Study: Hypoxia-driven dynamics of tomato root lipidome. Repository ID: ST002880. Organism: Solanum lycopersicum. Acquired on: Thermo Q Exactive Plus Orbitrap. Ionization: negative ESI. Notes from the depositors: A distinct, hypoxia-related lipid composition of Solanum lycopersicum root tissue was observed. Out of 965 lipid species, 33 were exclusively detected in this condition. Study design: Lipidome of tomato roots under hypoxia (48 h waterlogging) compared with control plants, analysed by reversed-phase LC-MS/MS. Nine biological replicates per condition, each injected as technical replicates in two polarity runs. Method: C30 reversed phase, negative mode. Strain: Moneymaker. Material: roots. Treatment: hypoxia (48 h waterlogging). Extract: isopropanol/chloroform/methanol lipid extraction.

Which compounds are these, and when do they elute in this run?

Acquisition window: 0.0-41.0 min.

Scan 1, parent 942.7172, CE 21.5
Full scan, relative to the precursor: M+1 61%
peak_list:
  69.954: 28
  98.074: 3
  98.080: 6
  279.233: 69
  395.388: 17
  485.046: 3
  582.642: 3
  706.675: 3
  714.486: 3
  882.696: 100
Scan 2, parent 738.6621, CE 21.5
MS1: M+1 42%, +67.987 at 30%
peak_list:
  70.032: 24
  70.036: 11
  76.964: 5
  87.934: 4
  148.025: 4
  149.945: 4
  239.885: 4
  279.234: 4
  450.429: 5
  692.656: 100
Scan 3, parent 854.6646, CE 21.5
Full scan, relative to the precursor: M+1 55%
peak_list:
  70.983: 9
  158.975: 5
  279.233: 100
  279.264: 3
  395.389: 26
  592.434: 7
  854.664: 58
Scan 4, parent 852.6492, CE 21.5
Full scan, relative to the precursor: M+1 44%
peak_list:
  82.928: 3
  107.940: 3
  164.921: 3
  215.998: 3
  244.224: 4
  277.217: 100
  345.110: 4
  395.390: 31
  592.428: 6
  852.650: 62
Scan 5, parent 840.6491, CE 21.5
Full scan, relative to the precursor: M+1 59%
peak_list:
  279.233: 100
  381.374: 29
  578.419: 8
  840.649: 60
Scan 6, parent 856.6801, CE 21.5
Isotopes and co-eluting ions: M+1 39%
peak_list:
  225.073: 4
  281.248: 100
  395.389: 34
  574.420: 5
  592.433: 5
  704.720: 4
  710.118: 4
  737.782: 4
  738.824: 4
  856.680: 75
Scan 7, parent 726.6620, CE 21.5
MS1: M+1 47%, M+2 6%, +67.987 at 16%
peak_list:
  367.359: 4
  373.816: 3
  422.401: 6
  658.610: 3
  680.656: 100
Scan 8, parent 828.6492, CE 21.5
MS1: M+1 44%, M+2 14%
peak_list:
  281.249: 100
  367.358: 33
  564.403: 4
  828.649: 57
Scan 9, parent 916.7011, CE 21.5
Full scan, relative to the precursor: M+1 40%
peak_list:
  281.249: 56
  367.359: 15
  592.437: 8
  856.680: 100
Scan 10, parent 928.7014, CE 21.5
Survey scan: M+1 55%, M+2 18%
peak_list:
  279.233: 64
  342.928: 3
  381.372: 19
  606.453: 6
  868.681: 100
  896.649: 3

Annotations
1 (942.7172): Fragments are those of a phosphatidylcholine. Mass fits PC 18:2_26:0, C52H100NO8P, as [M+HCOO]-. Chain lengths come from the fragments; sn-positions and double-bond positions are open. RT 1438 s.
Assigned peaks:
- 279.233 = C18H31O2-
- 882.696 = C51H97NO8P- (loss of C2H4O2)
2 (738.6621): The ion is C45H88NO6-. RT 1424 s.
Assigned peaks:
- 148.025 = C4H6NO5-
- 692.656 = C44H86NO4- (loss of CH2O2)
3 (854.6646): Level 3: PE 18:2_26:0 | C49H94NO8P | [M-H]-. RT 1469 s.
Assigned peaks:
- 279.233 = C18H31O2-
- 395.389 = C26H51O2-
- 592.434 = C31H63NO7P-
- 854.664 = C49H93NO8P- (precursor)
4 (852.6492): C49H91NO8P-; most likely C49H92NO8P as [M-H]-. No structure assigned. Class: Glycerophospholipids. RT 1395 s.
Assigned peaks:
- 277.217 = C18H29O2-
- 345.110 = C15H22O7P-
- 395.390 = C26H51O2-
- 852.650 = C49H91NO8P- (precursor)
5 (840.6491): Level 3: PE 18:2_25:0 | C48H92NO8P | [M-H]-. RT 1415 s.
Assigned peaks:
- 279.233 = C18H31O2-
- 381.374 = C25H49O2-
- 578.419 = C30H61NO7P-
- 840.649 = C48H91NO8P- (precursor)
6 (856.6801): [M-H]- of PE 44:1, C49H96NO8P. RT 1517 s.
Assigned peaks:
- 281.248 = C18H33O2-
- 395.389 = C26H51O2-
- 592.433 = C31H63NO7P-
- 856.680 = C49H95NO8P- (precursor)
7 (726.6620): The ion is C44H88NO6-. RT 1396 s.
Assigned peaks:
- 422.401 = C27H52NO2-
- 680.656 = C43H86NO4- (loss of CH2O2)
8 (828.6492): C47H91NO8P-; most likely C47H92NO8P as [M-H]-. No structure assigned. RT 1430 s.
Assigned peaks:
- 281.249 = C18H33O2-
- 367.358 = C24H47O2-
- 564.403 = C29H59NO7P-
- 828.649 = C47H91NO8P- (precursor)
9 (916.7011): Head-group and chain ions give phosphatidylcholine: PC 18:1_24:0, C50H98NO8P, [M+HCOO]-. Chain lengths come from the fragments; sn-positions and double-bond positions are open. RT 1402 s.
Assigned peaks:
- 281.249 = C18H33O2-
- 367.359 = C24H47O2-
- 856.680 = C49H95NO8P- (loss of C2H4O2)
10 (928.7014): [M+HCOO]- of PC 18:2_25:0, C51H98NO8P (rule-based lipid annotation). RT 1377 s.
Assigned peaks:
- 279.233 = C18H31O2-
- 868.681 = C50H95NO8P- (loss of C2H4O2)
